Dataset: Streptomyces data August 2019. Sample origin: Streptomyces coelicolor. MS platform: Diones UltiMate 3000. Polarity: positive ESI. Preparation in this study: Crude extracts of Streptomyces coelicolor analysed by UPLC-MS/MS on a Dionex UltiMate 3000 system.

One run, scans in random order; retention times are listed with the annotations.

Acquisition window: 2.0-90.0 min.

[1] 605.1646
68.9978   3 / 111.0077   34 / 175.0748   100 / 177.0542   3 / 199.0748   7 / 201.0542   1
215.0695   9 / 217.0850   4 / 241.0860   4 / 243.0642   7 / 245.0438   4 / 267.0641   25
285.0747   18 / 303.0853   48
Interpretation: The ion is C32H29O12+. RT 1307 s.
Peak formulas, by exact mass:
m/z 111.0077 C5H3O3+
m/z 175.0748 C11H11O2+
m/z 199.0748 C13H11O2+
m/z 215.0695 C13H11O3+
m/z 217.0850 C13H13O3+
m/z 241.0860 C15H13O3+
m/z 243.0642 C14H11O4+
m/z 245.0438 C13H9O5+
m/z 267.0641 C16H11O4+
m/z 285.0747 C16H13O5+
m/z 303.0853 C16H15O6+
Candidates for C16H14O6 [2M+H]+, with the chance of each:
0.30 EM18, CC1(O)CC(=O)c2c(O)cccc2C1c1cc(=O)cc(O)o1
0.24 CC1(O)CC(=O)c2c(Cc3cc(O)cc(=O)o3)cccc2O1
0.05 Mutactin, Cc1cc(O)c2c(c1-c1cc(O)cc(=O)o1)CC(O)CC2=O
0.41 none of these

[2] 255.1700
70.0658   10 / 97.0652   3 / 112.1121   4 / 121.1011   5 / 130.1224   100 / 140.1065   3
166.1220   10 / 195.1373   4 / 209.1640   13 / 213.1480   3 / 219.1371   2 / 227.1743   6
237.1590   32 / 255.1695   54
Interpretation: Likely formula C13H22N2O3 ([M+H]+, ion C13H23N2O3+). Likely class: Carboxylic acids and derivatives. RT 1252 s.
Peak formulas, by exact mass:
m/z 70.0658 C4H8N+ loss of C9H15NO3
m/z 121.1011 C9H13+ loss of C4H10N2O3
m/z 130.1224 C7H16NO+ loss of C6H7NO2
m/z 166.1220 C10H16NO+ loss of C3H7NO2
m/z 209.1640 C12H21N2O+ loss of CH2O2
m/z 227.1743 C12H23N2O2+ loss of CO
m/z 237.1590 C13H21N2O2+ loss of H2O
m/z 255.1695 precursor

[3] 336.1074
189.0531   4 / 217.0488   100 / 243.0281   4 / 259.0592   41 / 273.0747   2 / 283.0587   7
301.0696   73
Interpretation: Likely formula C16H14O7 ([M+NH4]+, ion C16H18NO7+). RT 1251 s.
Peak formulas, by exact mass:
m/z 217.0488 C12H9O4+ loss of C4H9NO3
m/z 243.0281 C13H7O5+ loss of C3H11NO2
m/z 259.0592 C14H11O5+ loss of C2H7NO2
m/z 283.0587 C16H11O5+ loss of 2 H2O + NH3
m/z 301.0696 C16H13O6+ loss of H2O + NH3

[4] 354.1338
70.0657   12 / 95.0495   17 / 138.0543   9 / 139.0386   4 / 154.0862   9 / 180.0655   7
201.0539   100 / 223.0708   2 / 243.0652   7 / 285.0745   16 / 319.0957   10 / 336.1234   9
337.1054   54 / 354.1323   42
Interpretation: The ion is C20H20NO5+. RT 1453 s.
Peak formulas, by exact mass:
m/z 70.0657 C4H8N+
m/z 95.0495 C6H7O+
m/z 138.0543 C7H8NO2+
m/z 154.0862 C8H12NO2+
m/z 180.0655 C9H10NO3+ loss of C11H10O2
m/z 201.0539 C12H9O3+ loss of C8H11NO2
m/z 243.0652 C14H11O4+ loss of C6H9NO
m/z 285.0745 C16H13O5+ loss of C4H7N
m/z 319.0957 C20H15O4+ loss of H2O + NH3
m/z 336.1234 C20H18NO4+ loss of H2O
m/z 337.1054 C20H17O5+ loss of NH3
m/z 354.1323 precursor

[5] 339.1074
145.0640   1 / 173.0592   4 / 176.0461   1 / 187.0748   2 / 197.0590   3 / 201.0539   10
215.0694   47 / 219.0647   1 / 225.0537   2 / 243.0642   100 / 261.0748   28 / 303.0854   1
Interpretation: The ion is C16H19O8+. RT 1464 s.
Peak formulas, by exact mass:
m/z 173.0592 C11H9O2+ loss of C5H10O6
m/z 201.0539 C12H9O3+ loss of C4H10O5
m/z 215.0694 C13H11O3+ loss of C3H8O5
m/z 243.0642 C14H11O4+ loss of C2H8O4
m/z 261.0748 C14H13O5+ loss of C2H6O3

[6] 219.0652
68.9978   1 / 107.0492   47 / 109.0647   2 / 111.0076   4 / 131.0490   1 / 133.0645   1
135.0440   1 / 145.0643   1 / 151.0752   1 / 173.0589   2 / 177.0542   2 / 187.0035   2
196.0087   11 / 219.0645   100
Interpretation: Likely formula C12H10O4 ([M+H]+, ion C12H11O4+). RT 1382 s.
Peak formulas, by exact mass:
m/z 107.0492 C7H7O+ loss of C5H4O3
m/z 111.0076 C5H3O3+ loss of C7H8O
m/z 173.0589 C11H9O2+ loss of CH2O2
m/z 177.0542 C10H9O3+ loss of C2H2O
m/z 219.0645 precursor

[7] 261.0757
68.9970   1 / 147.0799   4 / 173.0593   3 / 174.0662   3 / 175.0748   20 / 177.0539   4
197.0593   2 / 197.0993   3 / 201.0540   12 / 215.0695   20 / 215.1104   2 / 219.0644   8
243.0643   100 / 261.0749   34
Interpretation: Likely formula C14H12O5 ([M+H]+, ion C14H13O5+). RT 1316 s.
Peak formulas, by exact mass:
m/z 147.0799 C10H11O+ loss of C4H2O4
m/z 175.0748 C11H11O2+ loss of C3H2O3
m/z 177.0539 C10H9O3+ loss of C4H4O2
m/z 201.0540 C12H9O3+ loss of C2H4O2
m/z 215.0695 C13H11O3+ loss of CH2O2
m/z 219.0644 C12H11O4+ loss of C2H2O
m/z 243.0643 C14H11O4+ loss of H2O
m/z 261.0749 precursor
Candidates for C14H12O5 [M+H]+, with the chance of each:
0.12 O=C1CC(O)Cc2cc3cc(O)cc(O)c3c(O)c21 (in silico)
0.04 CC(=O)c1c(O)cccc1Cc1cc(O)cc(=O)o1 (in silico)
0.84 none of these

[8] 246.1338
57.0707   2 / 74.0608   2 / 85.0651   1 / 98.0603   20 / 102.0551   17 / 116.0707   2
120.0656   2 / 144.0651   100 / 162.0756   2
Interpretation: Likely formula C11H19NO5 ([M+H]+, ion C11H20NO5+). RT 1392 s.
Peak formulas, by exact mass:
m/z 98.0603 C5H8NO+ loss of C6H12O4
m/z 102.0551 C4H8NO2+ loss of C7H12O3
m/z 144.0651 C6H10NO3+ loss of C5H10O2

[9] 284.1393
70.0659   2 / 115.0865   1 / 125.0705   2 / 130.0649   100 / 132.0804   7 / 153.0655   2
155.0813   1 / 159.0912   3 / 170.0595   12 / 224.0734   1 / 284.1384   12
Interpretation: Neutral formula C16H17N3O2 ([M+H]+); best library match cyclo(L-Trp-L-Pro), SMILES O=C1NC(Cc2c[nH]c3ccccc23)C(=O)N2CCCC12. RT 1240 s.
Peak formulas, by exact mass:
m/z 70.0659 C4H8N+ pyrrolinium (proline/pyrrolidine immonium)
m/z 115.0865 C5H11N2O+ loss of C11H7NO
m/z 125.0705 C6H9N2O+ loss of C10H9NO
m/z 130.0649 C9H8N+ indolylmethyl (quinolinium)
m/z 132.0804 C9H10N+ (piece *Cc1c[nH]c2ccccc12)
m/z 153.0655 C7H9N2O2+ (piece *C1NC(=O)C2CCCN2C1=O)
m/z 155.0813 C7H11N2O2+ (piece *C1NC(=O)C2CCCN2C1=O)
m/z 159.0912 C10H11N2+ tryptophan immonium
m/z 170.0595 C11H8NO+ loss of C5H10N2O
m/z 284.1384 precursor

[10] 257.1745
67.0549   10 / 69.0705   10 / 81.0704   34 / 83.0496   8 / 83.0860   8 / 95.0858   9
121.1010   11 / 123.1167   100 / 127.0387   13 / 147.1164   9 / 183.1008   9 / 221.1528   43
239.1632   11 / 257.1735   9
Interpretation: Likely formula C14H24O4 ([M+H]+, ion C14H25O4+). RT 1270 s.
Peak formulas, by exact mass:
m/z 67.0549 C5H7+ loss of C9H18O4
m/z 69.0705 C5H9+ loss of C9H16O4
m/z 81.0704 C6H9+ loss of C8H16O4
m/z 83.0496 C5H7O+ loss of C9H18O3
m/z 83.0860 C6H11+ loss of C8H14O4
m/z 95.0858 C7H11+ loss of C7H14O4
m/z 121.1010 C9H13+ loss of C5H12O4
m/z 123.1167 C9H15+ loss of C5H10O4
m/z 127.0387 C6H7O3+ loss of C8H18O
m/z 147.1164 C11H15+ loss of C3H10O4
m/z 183.1008 C10H15O3+ loss of C4H10O
m/z 221.1528 C14H21O2+ loss of 2 H2O
m/z 239.1632 C14H23O3+ loss of H2O
m/z 257.1735 precursor

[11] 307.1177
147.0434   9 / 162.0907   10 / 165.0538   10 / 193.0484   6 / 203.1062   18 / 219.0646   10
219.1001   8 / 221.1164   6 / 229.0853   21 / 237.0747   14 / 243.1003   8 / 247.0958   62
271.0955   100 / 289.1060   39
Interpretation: Likely formula C16H18O6 ([M+H]+, ion C16H19O6+). RT 1410 s.
Peak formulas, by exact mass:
m/z 147.0434 C9H7O2+ loss of C7H12O4
m/z 165.0538 C9H9O3+ loss of C7H10O3
m/z 193.0484 C10H9O4+ loss of C6H10O2
m/z 203.1062 C13H15O2+ loss of C3H4O4
m/z 219.0646 C12H11O4+ loss of C4H8O2
m/z 219.1001 C13H15O3+ loss of C3H4O3
m/z 221.1164 C13H17O3+ loss of C3H2O3
m/z 229.0853 C14H13O3+ loss of C2H6O3
m/z 237.0747 C12H13O5+ loss of C4H6O
m/z 243.1003 C15H15O3+ loss of CH2O2 + H2O
m/z 247.0958 C14H15O4+ loss of C2H4O2
m/z 271.0955 C16H15O4+ loss of 2 H2O
m/z 289.1060 C16H17O5+ loss of H2O

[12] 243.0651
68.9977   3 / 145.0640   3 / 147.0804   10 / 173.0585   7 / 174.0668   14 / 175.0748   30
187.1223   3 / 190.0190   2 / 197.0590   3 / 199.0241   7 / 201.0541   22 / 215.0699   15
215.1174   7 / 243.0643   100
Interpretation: The ion is C14H11O4+. RT 1425 s.
Peak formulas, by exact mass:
m/z 68.9977 C3HO2+ loss of C11H10O2
m/z 145.0640 C10H9O+ loss of C4H2O3
m/z 173.0585 C11H9O2+ loss of C3H2O2
m/z 174.0668 C11H10O2+•
m/z 197.0590 C13H9O2+ loss of CH2O2
m/z 201.0541 C12H9O3+ loss of C2H2O
m/z 215.0699 C13H11O3+ loss of CO
m/z 243.0643 precursor

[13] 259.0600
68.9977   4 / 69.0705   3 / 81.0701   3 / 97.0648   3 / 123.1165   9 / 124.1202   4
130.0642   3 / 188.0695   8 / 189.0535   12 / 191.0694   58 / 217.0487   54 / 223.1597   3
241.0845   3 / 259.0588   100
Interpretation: The ion is C14H11O5+. Possibly formed in the source. RT 1346 s.
Peak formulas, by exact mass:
m/z 68.9977 C3HO2+ loss of C11H10O3
m/z 189.0535 C11H9O3+ loss of C3H2O2
m/z 217.0487 C12H9O4+ loss of C2H2O
m/z 259.0588 precursor

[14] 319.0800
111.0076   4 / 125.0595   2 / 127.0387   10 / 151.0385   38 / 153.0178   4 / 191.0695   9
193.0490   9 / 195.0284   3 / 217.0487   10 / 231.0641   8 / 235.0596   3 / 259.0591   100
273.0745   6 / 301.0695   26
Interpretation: C16H14O7, seen as [M+H]+. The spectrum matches Octoketide 4b, Cc1cc(O)cc2c1C(=O)CC(O)(Cc1cc(=O)cc(O)o1)O2 (MSI level 2). RT 1307 s.
Peak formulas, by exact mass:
m/z 111.0076 C5H3O3+ (piece *c1cc(=O)cc(O)o1)
m/z 125.0595 C7H9O2+ loss of C9H6O5
m/z 127.0387 C6H7O3+ (piece *Cc1cc(=O)cc(O)o1)
m/z 151.0385 C8H7O3+ loss of C8H8O4
m/z 153.0178 C7H5O4+ loss of C9H10O3
m/z 191.0695 C11H11O3+ loss of C5H4O4
m/z 193.0490 C10H9O4+ (piece *C1(O)CC(=O)c2c(C)cc(O)cc2O1)
m/z 195.0284 C9H7O5+ loss of C7H8O2
m/z 217.0487 C12H9O4+ loss of C4H6O3
m/z 259.0591 C14H11O5+ loss of C2H4O2
m/z 301.0695 C16H13O6+ loss of H2O
